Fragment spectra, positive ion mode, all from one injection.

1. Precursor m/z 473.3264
(95.086, 781) [C7H11+], (119.086, 629) [C9H11+], (121.101, 618) [C9H13+], (133.102, 622) [C10H13+], (149.096, 999) [C10H13O+], (159.117, 699) [C12H15+], (161.133, 688) [C12H17+], (173.133, 835) [C13H17+], (175.148, 613) [C13H19+], (187.148, 632) [C14H19+]
-> Level 3: related to the [M+H-H2O]+ ion of Asiatic Acid, CC1CCC2(C(=O)O)CCC3(C)C(=CCC4C5(C)CC(O)C(O)C(C)(CO)C5CCC43C)C2C1C, with +O -CH2 (+1.9793 Da). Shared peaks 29, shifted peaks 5. That gives C29H45O5+. Treat the relationship as a lead only. Elutes at 4.4 min.

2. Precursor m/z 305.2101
(95.086, 399) [C7H11+], (107.086, 345) [C8H11+], (125.096, 564) [C8H13O+], (135.117, 518) [C10H15+], (147.117, 641) [C11H15+], (149.133, 392) [C11H17+], (159.117, 545) [C12H15+], (223.133, 999) [C13H19O3+ loss of C6H10], (235.133, 615) [C14H19O3+ loss of C5H10], (305.210, 421) [C19H29O3+ precursor]
-> The ion is C19H29O3+. Elutes at 4.4 min.

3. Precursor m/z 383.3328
(81.070, 603) [C6H9+], (95.086, 699) [C7H11+], (107.086, 524) [C8H11+], (109.101, 655) [C8H13+], (113.096, 688) [C7H13O+], (145.101, 500) [C11H13+], (349.289, 563) [C26H37+ loss of CH6O], (365.321, 923) [C27H41+ loss of H2O], (367.300, 999) [C26H39O+ loss of CH4], (383.332, 572) [C27H43O+ precursor]
-> The ion is C27H43O+. Elutes at 4.5 min.

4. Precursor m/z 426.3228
(81.070, 272) [C6H9+], (95.086, 339) [C7H11+], (107.086, 269) [C8H11+], (109.101, 245) [C8H13+], (159.117, 254) [C12H15+], (161.132, 250) [C12H17+], (355.263, 999) [C24H35O2+ loss of H9NO3], (356.267, 385), (373.274, 688) [C24H37O3+ loss of 2 H2O + NH3], (380.222, 340)
-> [M+NH4]+ of C24H40O5: cholic acid, CC(CCC(=O)O)C1CCC2C3C(O)CC4CC(O)CCC4(C)C3CC(O)C12C, or an isomer much like it. Elutes at 4.5 min.
Ranked candidates for C24H40O5 [M+NH4]+: cholic acid, CC(CCC(=O)O)C1CCC2C3C(O)CC4CC(O)CCC4(C)C3CC(O)C12C, p=43%; Muricholic acid, CC(CCC(=O)O)C1CCC2C3C(O)C(O)C4CC(O)CCC4(C)C3CCC12C, p=10%; CC(CCC(=O)O)C1C(O)CC2C3C(O)CC4CCCCC4(C)C3CC(O)C21C, p=7%; CC(CCC(=O)O)C1CC(O)C2C3CCC4CC(O)CCC4(C)C3C(O)CC12C, p=5%; 1,3,12-Trihydroxycholan-24-oic acid, CC(CCC(=O)O)C1CCC2C3CCC4CC(O)CC(O)C4(C)C3CC(O)C12C, p=4%; other, p=31%

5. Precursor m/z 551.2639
(81.071, 40) [C6H9+], (95.086, 55) [C7H11+], (107.086, 43) [C8H11+], (121.101, 41) [C9H13+], (145.103, 40), (453.298, 999) [C27H42NaO4+ loss of H2O4S], (454.301, 361), (455.310, 85), (471.308, 790) [C27H44NaO5+ loss of SO3], (472.312, 263)
-> Likely formula C27H44O8S ([M+Na]+, ion C27H44NaO8S+). Class: Steroids and steroid derivatives. Elutes at 4.5 min.

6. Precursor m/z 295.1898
(81.070, 96) [C6H9+], (111.044, 149) [C6H7O2+], (137.060, 999) [C8H9O2+], (138.063, 106), (203.180, 84) [C15H23+ loss of C2H4O4], (231.174, 112) [C16H23O+ loss of CH2O2 + H2O], (249.185, 98) [C16H25O2+ loss of CH2O2], (277.179, 314) [C17H25O3+ loss of H2O], (278.183, 69), (295.190, 144) [C17H27O4+ precursor]
-> The ion is C17H27O4+. Elutes at 4.5 min.

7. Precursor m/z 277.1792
(81.070, 128) [C6H9+], (95.086, 55) [C7H11+], (109.065, 54) [C7H9O+], (111.044, 132) [C6H7O2+], (135.117, 57) [C10H15+], (137.060, 999) [C8H9O2+], (138.063, 101), (147.117, 50) [C11H15+], (161.096, 54) [C11H13O+], (231.174, 66) [C16H23O+ loss of CH2O2]
-> The ion is C17H25O3+. Possibly an in-source product of scan 6. Elutes at 4.5 min.

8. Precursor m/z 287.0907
(95.086, 15), (119.049, 42) [C8H7O+], (123.044, 22) [C7H7O2+], (147.044, 550) [C9H7O2+], (148.048, 59), (165.055, 14) [C9H9O3+], (167.034, 730) [C8H7O4+], (168.037, 73), (185.045, 52), (287.091, 999) [C16H15O5+ precursor]
-> [M+H]+ of Sakuranetin (C16H14O5); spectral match. COc1cc(O)c2c(c1)OC(c1ccc(O)cc1)CC2=O. Elutes at 4.5 min.

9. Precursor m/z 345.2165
(146.060, 219) [C9H8NO+], (147.055, 265) [C8H7N2O+], (161.071, 72) [C9H9N2O+], (172.039, 70) [C10H6NO2+], (206.069, 138) [C10H10N2O3+•], (219.077, 161) [C11H11N2O3+], (284.200, 287) [C19H26NO+ loss of CH3NO2], (285.196, 999) [C18H25N2O+ loss of C2H4O2], (286.199, 220), (345.217, 985) [C20H29N2O3+ precursor]
-> Likely formula C20H28N2O3 ([M+H]+, ion C20H29N2O3+). Elutes at 4.5 min.

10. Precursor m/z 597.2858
(126.022, 423) [C2H8NO3S+], (175.148, 95) [C13H19+], (180.102, 120) [C10H14NO2+], (201.164, 154) [C15H21+], (208.064, 142) [C7H14NO4S+], (215.179, 125) [C16H23+], (339.268, 141) [C24H35O+], (464.283, 999), (465.287, 315), (482.294, 90) [C23H48NO5S2+]
-> [M+NH4]+ of C26H45NO9S2: Taurochenodeoxycholic acid 3-sulfate, CC(CCC(=O)NCCS(=O)(=O)O)C1CCC2C3C(O)CC4CC(OS(=O)(=O)O)CCC4(C)C3CCC12C, or an isomer much like it. Elutes at 4.5 min.
Ranked candidates for C26H45NO9S2 [M+NH4]+: Taurochenodeoxycholic acid 3-sulfate, CC(CCC(=O)NCCS(=O)(=O)O)C1CCC2C3C(O)CC4CC(OS(=O)(=O)O)CCC4(C)C3CCC12C, p=38%; Taurochenodeoxycholic acid 7-sulfate, CC(CCC(=O)NCCS(=O)(=O)O)C1CCC2C3C(OS(=O)(=O)O)CC4CC(O)CCC4(C)C3CCC12C, p=12%; taurodeoxycholic acid 3-sulfate, CC(CCC(=O)NCCS(=O)(=O)O)C1CCC2C3CCC4CC(OS(=O)(=O)O)CCC4(C)C3CC(O)C12C, p=9%; other, p=41%

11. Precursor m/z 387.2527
(95.086, 175) [C7H11+], (97.065, 141) [C6H9O+], (155.086, 213) [C12H11+], (173.096, 190) [C12H13O+], (183.117, 161) [C14H15+], (311.200, 362) [C21H27O2+ loss of C3H8O2], (351.232, 144) [C24H31O2+ loss of 2 H2O], (369.242, 999) [C24H33O3+ loss of H2O], (370.246, 311), (387.252, 287) [C24H35O4+ precursor]
-> The ion is C24H35O4+. Elutes at 4.5 min.
Ranked candidates: 12alpha-hydroxy-3-oxochola-4,6-dien-24-oate, CC(CCC(=O)O)C1CCC2C3C=CC4=CC(=O)CCC4(C)C3CC(O)C12C as [M+H]+, p=30%; 7alpha,12alpha-dihydroxy-3-oxochol-4-en-24-oate, CC(CCC(=O)O)C1CCC2C3C(O)CC4=CC(=O)CCC4(C)C3CC(O)C12C as [M+H-H2O]+, p=5%; other, p=65%

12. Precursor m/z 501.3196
(81.070, 774) [C6H9+], (93.070, 630) [C7H9+], (95.086, 999) [C7H11+], (107.086, 901) [C8H11+], (109.101, 865) [C8H13+], (121.101, 766) [C9H13+], (133.101, 569) [C10H13+], (145.101, 551) [C11H13+], (147.117, 651) [C11H15+], (483.312, 565) [C30H43O5+ loss of H2O]
-> The ion is C30H45O6+. Elutes at 4.5 min.

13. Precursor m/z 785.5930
(81.070, 310) [C6H9+], (135.117, 166) [C10H15+], (161.132, 228) [C12H17+], (175.148, 98) [C13H19+], (189.164, 73) [C14H21+], (221.154, 122) [C14H21O2+], (275.200, 72) [C18H27O2+], (339.268, 71) [C24H35O+], (357.279, 999) [C24H37O2+], (358.282, 284)
-> The ion is C48H81O8+. Elutes at 4.5 min.
Ranked candidates for C24H40O4 [2M+H]+: Hyodeoxycholic acid, CC(CCC(=O)O)C1CCC2C3CC(O)C4CC(O)CCC4(C)C3CCC12C, p=30%; ChenoDeoxyCholic acid, CC(CCC(=O)O)C1CCC2C3C(O)CC4CC(O)CCC4(C)C3CCC12C, p=12%; CC(CCC(=O)O)C1CCC2C3CCC4CC(O)CCC4(C)C3C(O)CC12C, p=4%; other, p=54%

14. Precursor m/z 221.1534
(81.070, 311) [C6H9+], (93.070, 324) [C7H9+], (105.070, 238) [C8H9+], (107.086, 552) [C8H11+], (119.086, 225) [C9H11+], (121.101, 237) [C9H13+], (161.132, 999) [C12H17+ loss of C2H4O2], (185.133, 298) [C14H17+ loss of 2 H2O], (203.143, 359) [C14H19O+ loss of H2O], (221.153, 753) [C14H21O2+ precursor]
-> The ion is C14H21O2+. Elutes at 4.6 min.

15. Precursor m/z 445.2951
(81.070, 189) [C6H9+], (95.086, 229) [C7H11+], (145.101, 161) [C11H13+], (155.086, 289) [C12H11+], (173.096, 255) [C12H13O+], (183.117, 203) [C14H15+], (369.241, 185) [C24H33O3+ loss of C3H8O2], (427.284, 999) [C27H39O4+ loss of H2O], (428.287, 375), (445.295, 163) [C27H41O5+ precursor]
-> The ion is C27H41O5+. Class: Steroids and steroid derivatives. Elutes at 4.6 min.

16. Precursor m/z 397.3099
(81.070, 181) [C6H9+], (95.086, 197) [C7H11+], (105.070, 161) [C8H9+], (107.086, 191) [C8H11+], (109.101, 144) [C8H13+], (133.101, 173) [C10H13+], (145.101, 209) [C11H13+], (159.117, 242) [C12H15+], (213.164, 206) [C16H21+], (397.310, 999) [C27H41O2+ precursor]
-> The ion is C27H41O2+. Elutes at 4.6 min.

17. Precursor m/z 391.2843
(147.117, 399) [C11H15+], (159.117, 290) [C12H15+], (161.132, 402) [C12H17+], (215.179, 363) [C16H23+], (309.257, 562) [C23H33+ loss of CH6O4], (327.268, 672) [C23H35O+ loss of CH2O2 + H2O], (337.252, 400) [C24H33O+ loss of 3 H2O], (355.263, 999) [C24H35O2+ loss of 2 H2O], (356.266, 332), (373.273, 639) [C24H37O3+ loss of H2O]
-> C24H38O4, seen as [M+H]+. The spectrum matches 12-Ketolithocholic acid, CC(CCC(=O)O)C1CCC2C3CCC4CC(O)CCC4(C)C3CC(=O)C12C (MSI level 2). Elutes at 4.6 min.

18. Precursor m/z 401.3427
(81.070, 527) [C6H9+], (95.085, 413) [C7H11+], (107.086, 263) [C8H11+], (109.103, 376), (159.117, 272) [C12H15+], (161.132, 282) [C12H17+], (255.211, 312) [C19H27+], (383.331, 999) [C27H43O+ loss of H2O], (384.335, 363), (401.346, 294) [C27H45O2+ precursor]
-> Precursor ion composition C27H45O2+; no structure assigned. Elutes at 4.6 min.

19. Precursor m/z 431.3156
(81.070, 235) [C6H9+], (95.086, 221) [C7H11+], (133.065, 919) [C9H9O+], (145.101, 241) [C11H13+], (159.117, 466) [C12H15+], (355.263, 747) [C24H35O2+ loss of C3H8O2], (373.274, 999) [C24H37O3+ loss of C3H6O], (391.284, 245) [C24H39O4+ loss of C3H4], (395.295, 297) [C27H39O2+ loss of 2 H2O], (413.305, 572) [C27H41O3+ loss of H2O]
-> The ion is C27H43O4+. Elutes at 4.7 min.

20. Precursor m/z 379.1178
(107.049, 265) [C7H7O+], (153.018, 60) [C7H5O4+], (165.018, 547) [C8H5O4+], (183.029, 926) [C8H7O5+], (184.032, 86), (191.034, 57) [C10H7O4+], (273.075, 515) [C15H13O5+], (274.079, 101), (285.075, 999) [C16H13O5+ loss of C6H6O], (286.078, 210)
-> Likely formula C22H18O6 ([M+H]+, ion C22H19O6+). Class: Diarylheptanoids. Elutes at 4.7 min.
Ranked candidates for C22H18O6 [M+H]+: Phelligrin A, O=C1CC(c2ccc(O)cc2)Oc2cc(O)c(Cc3ccccc3O)c(O)c21, p=13%; O=C1CC(c2ccc(O)cc2)Oc2c(Cc3ccccc3O)c(O)cc(O)c21 (in silico), p=4%; other, p=83%

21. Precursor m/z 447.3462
(95.087, 172) [C7H11+], (107.086, 184) [C8H11+], (133.065, 999) [C9H9O+], (159.117, 189) [C12H15+], (253.195, 193), (271.210, 282), (297.132, 295), (395.294, 208) [C27H39O2+ loss of CH8O2], (413.305, 222) [C27H41O3+ loss of CH6O], (429.300, 293)
-> The ion is C28H47O4+. Elutes at 4.7 min.

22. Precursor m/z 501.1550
(107.049, 999) [C7H7O+], (151.039, 88) [C8H7O3+], (183.029, 84) [C8H7O5+], (195.029, 311) [C9H7O5+], (271.060, 120) [C15H11O5+], (289.070, 80) [C15H13O6+], (301.070, 104) [C16H13O6+], (313.070, 238) [C17H13O6+], (395.113, 181) [C22H19O7+], (407.113, 233) [C23H19O7+ loss of C6H6O]
-> Likely formula C29H24O8 ([M+H]+, ion C29H25O8+). Elutes at 4.7 min.
Ranked candidates for C29H24O8 [M+H]+: gericudranin D, O=C1c2c(O)c(Cc3ccc(O)cc3)c(O)c(Cc3ccc(O)cc3)c2OC(c2ccc(O)cc2)C1O, p=13%; other, p=87%

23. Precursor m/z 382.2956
(60.081, 265) [C3H10N+], (69.070, 696) [C5H9+], (81.070, 226) [C6H9+], (83.086, 126) [C6H11+], (85.029, 971) [C4H5O2+], (95.085, 190) [C7H11+], (109.101, 320) [C8H13+], (123.117, 296) [C9H15+], (147.117, 129) [C11H15+], (382.295, 999) [C22H40NO4+ precursor]
-> The ion is C22H40NO4+. Elutes at 4.7 min.

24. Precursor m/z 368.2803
(60.081, 140) [C3H10N+], (81.070, 130) [C6H9+], (85.029, 999) [C4H5O2+], (95.086, 130) [C7H11+], (107.087, 83), (109.101, 102) [C8H13+], (147.117, 87) [C11H15+], (149.096, 87) [C10H13O+], (159.117, 89) [C12H15+], (368.280, 498) [C21H38NO4+ precursor]
-> The ion is C21H38NO4+. Class: Fatty Acyls. Elutes at 4.7 min.

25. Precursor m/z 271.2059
(81.070, 393) [C6H9+], (83.086, 352) [C6H11+], (95.086, 573) [C7H11+], (109.101, 669) [C8H13+], (143.088, 323), (189.130, 565), (197.133, 345) [C15H17+ loss of C4H10O], (238.171, 769) [C18H22+•], (253.195, 999) [C19H25+ loss of H2O], (271.210, 488)
-> The ion is C19H27O+. Elutes at 4.7 min.

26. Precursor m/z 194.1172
(58.066, 175) [C3H8N+], (81.070, 200) [C6H9+], (93.070, 107) [C7H9+], (95.086, 79) [C7H11+ loss of C4H5NO2], (107.087, 62) [C8H11+ loss of C3H5NO2], (133.102, 71) [C10H13+ loss of CH3NO2], (135.044, 537) [C8H7O2+ loss of C3H9N], (135.117, 232) [C10H15+ loss of CHNO2], (177.130, 80), (194.118, 999) [C11H16NO2+ precursor]
-> The ion is C11H16NO2+. Elutes at 4.7 min.
Ranked candidates for C11H16NO2 [M]+: (4-carboxyphenyl)methyl-trimethylazanium, C[N+](C)(C)Cc1ccc(C(=O)O)cc1, p=30%; other, p=70%

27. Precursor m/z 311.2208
(67.055, 600) [C5H7+], (81.070, 662) [C6H9+], (86.988, 538), (93.070, 579) [C7H9+], (95.086, 999) [C7H11+], (109.101, 739) [C8H13+], (185.097, 685), (248.174, 551), (267.174, 616), (293.215, 601)
-> The ion is C18H31O4+. Elutes at 4.7 min.

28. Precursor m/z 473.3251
(95.086, 999) [C7H11+], (107.086, 653) [C8H11+], (109.101, 673) [C8H13+], (119.086, 639) [C9H11+], (121.101, 620) [C9H13+], (147.117, 616) [C11H15+], (149.096, 679) [C10H13O+], (173.133, 639) [C13H17+], (175.148, 792) [C13H19+], (187.148, 676) [C14H19+]
-> Likely formula C29H44O5 ([M+H]+, ion C29H45O5+). Elutes at 4.8 min.

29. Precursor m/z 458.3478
(60.081, 216) [C3H10N+], (81.070, 344) [C6H9+], (85.029, 999) [C4H5O2+], (95.086, 423) [C7H11+], (109.101, 284) [C8H13+], (121.101, 217) [C9H13+], (149.096, 865) [C10H13O+], (165.091, 448) [C10H13O2+], (315.253, 204) [C18H35O4+], (458.348, 865) [C25H48NO6+ precursor]
-> [M+H]+ of CAR 18:1;O2, C25H47NO6 (rule-based lipid annotation). Elutes at 4.8 min.

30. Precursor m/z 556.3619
(81.070, 299) [C6H9+], (95.086, 283) [C7H11+], (107.086, 231) [C8H11+], (109.101, 246) [C8H13+], (136.076, 500) [C8H10NO+], (165.055, 481) [C9H9O3+], (182.082, 999) [C9H12NO3+], (321.258, 202) [C24H33+], (339.268, 253) [C24H35O+], (520.344, 407) [C33H46NO4+ loss of 2 H2O]
-> [M+H]+ of C33H49NO6: Tyr-DCA, CC(CCC(=O)NC(Cc1ccc(O)cc1)C(=O)O)C1CCC2C3CCC4CC(O)CCC4(C)C3CC(O)C12C, or an isomer much like it. Class: Steroids and steroid derivatives. Elutes at 4.8 min.
Ranked candidates for C33H49NO6 [M+H]+: Tyr-DCA, CC(CCC(=O)NC(Cc1ccc(O)cc1)C(=O)O)C1CCC2C3CCC4CC(O)CCC4(C)C3CC(O)C12C, p=43%; Tyr-CDCA, CC(CCC(=O)NC(Cc1ccc(O)cc1)C(=O)O)C1CCC2C3C(O)CC4CC(O)CCC4(C)C3CCC12C, p=8%; other, p=49%

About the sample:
Sample origin: Mus musculus
Acquired on: Q-Exactive
Preparation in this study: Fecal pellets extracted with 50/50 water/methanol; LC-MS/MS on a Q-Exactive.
Genotype: LDLR knockout
Material: feces
Medium: high-fat diet
Cage: 12
Time: collection 2
Dose: 4 weeks
Treatment: room air control
Setting: On counter
Latitude and longitude as deposited: 32.84 N, 117.26 W
Extract: 50/50 water/methanol
Study: Mouse Fecal Metabolites
Tags: Mouse, Fecal, Feces
MassIVE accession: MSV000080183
